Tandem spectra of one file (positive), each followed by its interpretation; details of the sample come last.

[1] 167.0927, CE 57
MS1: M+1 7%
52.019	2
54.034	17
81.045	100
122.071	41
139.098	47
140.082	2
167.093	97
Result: The ion is C7H11N4O+. Likely class: Diazines. (p = 0.99). Eluted at 5.0 min.
Assigned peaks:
- 167.093 precursor
- 139.098 C6H11N4+
- 122.071 C6H8N3+
- 81.045 C4H5N2+
- 54.034 C3H4N+

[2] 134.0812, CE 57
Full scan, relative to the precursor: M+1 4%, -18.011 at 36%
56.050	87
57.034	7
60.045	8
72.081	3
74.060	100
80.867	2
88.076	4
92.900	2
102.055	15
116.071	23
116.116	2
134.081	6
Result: Likely formula C5H11NO3 ([M+H]+, ion C5H12NO3+). Likely class: Carboxylic acids and derivatives. (p = 0.96). Eluted at 4.8 min.
Structure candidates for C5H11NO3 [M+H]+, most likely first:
- methyl (2S)-2-amino-4-hydroxybutanoate, COC(=O)C(N)CCO (in silico) 0.13
- methyl (2S,3S)-2-amino-3-hydroxybutanoate, COC(=O)C(N)C(C)O 0.05
- none of these 0.82
Assigned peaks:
- 134.081 precursor
- 116.071 C5H10NO2+
- 102.055 C4H8NO2+
- 74.060 C3H8NO+
- 60.045 C2H6NO+
- 57.034 C3H5O+
- 56.050 C3H6N+

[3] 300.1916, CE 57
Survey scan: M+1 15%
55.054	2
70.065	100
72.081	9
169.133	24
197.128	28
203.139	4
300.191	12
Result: Likely formula C14H25N3O4 ([M+H]+, ion C14H26N3O4+). Likely class: Carboxylic acids and derivatives. (p = 0.96). Eluted at 4.5 min.
Assigned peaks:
- 300.191 precursor
- 203.139 C9H19N2O3+
- 197.128 C10H17N2O2+
- 169.133 C9H17N2O+
- 72.081 C4H10N+
- 70.065 C4H8N+

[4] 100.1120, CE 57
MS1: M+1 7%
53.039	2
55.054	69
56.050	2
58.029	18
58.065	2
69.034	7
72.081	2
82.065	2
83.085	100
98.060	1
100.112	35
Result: The ion is C6H14N+. Likely class: Organonitrogen compounds. May be an in-source fragment. (p = 1.00). Eluted at 4.7 min.
Assigned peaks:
- 100.112 precursor
- 83.085 C6H11+
- 55.054 C4H7+

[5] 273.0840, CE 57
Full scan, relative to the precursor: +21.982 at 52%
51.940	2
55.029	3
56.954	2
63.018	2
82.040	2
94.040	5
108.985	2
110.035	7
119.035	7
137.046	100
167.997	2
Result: The ion is C10H9N8O2+. Likely class: Imidazopyrimidines. (p = 0.98). Eluted at 4.9 min.
Assigned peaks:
- 137.046 C5H5N4O+
- 119.035 C5H3N4+
- 110.035 C4H4N3O+
- 94.040 C4H4N3+

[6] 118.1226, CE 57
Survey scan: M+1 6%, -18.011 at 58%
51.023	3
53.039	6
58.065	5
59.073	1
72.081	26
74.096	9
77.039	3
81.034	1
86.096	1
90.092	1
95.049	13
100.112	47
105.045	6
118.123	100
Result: [M+H]+ of C6H15NO: N,N-Diethylethanolamine, CCN(CC)CCO. Likely class: Organonitrogen compounds. (p = 0.93). Eluted at 4.8 min.
Structure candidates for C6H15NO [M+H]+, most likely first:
- N,N-Diethylethanolamine, CCN(CC)CCO 0.93
- none of these 0.07
Assigned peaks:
- 118.123 precursor
- 100.112 C6H14N+
- 74.096 C4H12N+
- 72.081 C4H10N+
- 58.065 C3H8N+
- 53.039 C4H5+

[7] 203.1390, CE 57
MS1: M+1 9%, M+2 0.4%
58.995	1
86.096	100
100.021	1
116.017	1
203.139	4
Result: The ion is C9H19N2O3+. Likely class: Carboxylic acids and derivatives. (p = 0.92). Eluted at 4.5 min.
Structure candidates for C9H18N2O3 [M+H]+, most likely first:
- Leu-ala, CC(C)CC(N)C(=O)NC(C)C(=O)O 0.30
- Ala-Leu, CC(C)CC(NC(=O)C(C)N)C(=O)O 0.04
- none of these 0.66
Assigned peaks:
- 203.139 precursor
- 86.096 C5H12N+

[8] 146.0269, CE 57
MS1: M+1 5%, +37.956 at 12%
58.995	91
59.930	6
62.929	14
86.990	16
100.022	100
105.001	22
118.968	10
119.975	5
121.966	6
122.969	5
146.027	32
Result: The ion is C5H8NO2S+. Likely class: Carboxylic acids and derivatives. (p = 1.00). Eluted at 4.4 min.
Assigned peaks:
- 146.027 precursor
- 105.001 C3H5O2S+
- 100.022 C4H6NS+
- 86.990 C3H3OS+
- 58.995 C2H3S+

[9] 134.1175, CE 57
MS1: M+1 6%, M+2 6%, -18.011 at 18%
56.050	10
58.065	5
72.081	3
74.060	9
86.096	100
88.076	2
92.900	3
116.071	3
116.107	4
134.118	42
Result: The ion is C6H16NO2+. Likely class: Organonitrogen compounds. (p = 1.00). Eluted at 5.0 min.
Assigned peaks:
- 134.118 precursor
- 86.096 C5H12N+
- 74.060 C3H8NO+
- 58.065 C3H8N+
- 56.050 C3H6N+

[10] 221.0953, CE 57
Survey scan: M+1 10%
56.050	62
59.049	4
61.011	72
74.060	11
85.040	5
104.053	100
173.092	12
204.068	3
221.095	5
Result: Likely formula C8H16N2O3S ([M+H]+, ion C8H17N2O3S+). Likely class: Carboxylic acids and derivatives. (p = 1.00). Eluted at 4.6 min.
Structure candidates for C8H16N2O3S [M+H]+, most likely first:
- H-Met-Ala-OH, CSCCC(N)C(=O)NC(C)C(=O)O 0.43
- Alanyl-methionine, CSCCC(NC(=O)C(C)N)C(=O)O 0.21
- none of these 0.36
Assigned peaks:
- 221.095 precursor
- 173.092 C7H13N2O3+
- 104.053 C4H10NS+
- 85.040 C3H5N2O+
- 74.060 C3H8NO+
- 61.011 C2H5S+
- 56.050 C3H6N+

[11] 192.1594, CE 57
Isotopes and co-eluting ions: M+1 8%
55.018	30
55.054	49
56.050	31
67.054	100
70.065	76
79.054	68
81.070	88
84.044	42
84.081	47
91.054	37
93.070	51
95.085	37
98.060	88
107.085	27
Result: The ion is C9H22NO3+. (p = 0.98). Eluted at 4.5 min.
Assigned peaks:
- 107.085 C8H11+
- 98.060 C5H8NO+
- 95.085 C7H11+
- 93.070 C7H9+
- 91.054 C7H7+
- 84.081 C5H10N+
- 84.044 C4H6NO+
- 81.070 C6H9+
- 79.054 C6H7+
- 70.065 C4H8N+
- 67.054 C5H7+
- 56.050 C3H6N+
- 55.054 C4H7+
- 55.018 C3H3O+

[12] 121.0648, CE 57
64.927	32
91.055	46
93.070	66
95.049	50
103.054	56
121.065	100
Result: The ion is C8H9O+. (p = 1.00). Eluted at 5.2 min.
Assigned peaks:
- 121.065 precursor
- 103.054 C8H7+
- 95.049 C6H7O+
- 93.070 C7H9+
- 91.055 C7H7+

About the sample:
Organism or sample type: Homo sapiens; Rickettsia parkeri
Instrument: Thermo Q Exactive HF hybrid Orbitrap
Study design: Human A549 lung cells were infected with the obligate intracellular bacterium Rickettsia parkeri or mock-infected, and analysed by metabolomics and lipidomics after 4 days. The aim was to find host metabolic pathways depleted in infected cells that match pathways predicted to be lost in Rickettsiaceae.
Time: 4 days
Material: A549 cells
Strain: A549
Treatment: Rickettsia parkeri infection
Sample metadata: genotype: Rickettsia parkeri & human
Study: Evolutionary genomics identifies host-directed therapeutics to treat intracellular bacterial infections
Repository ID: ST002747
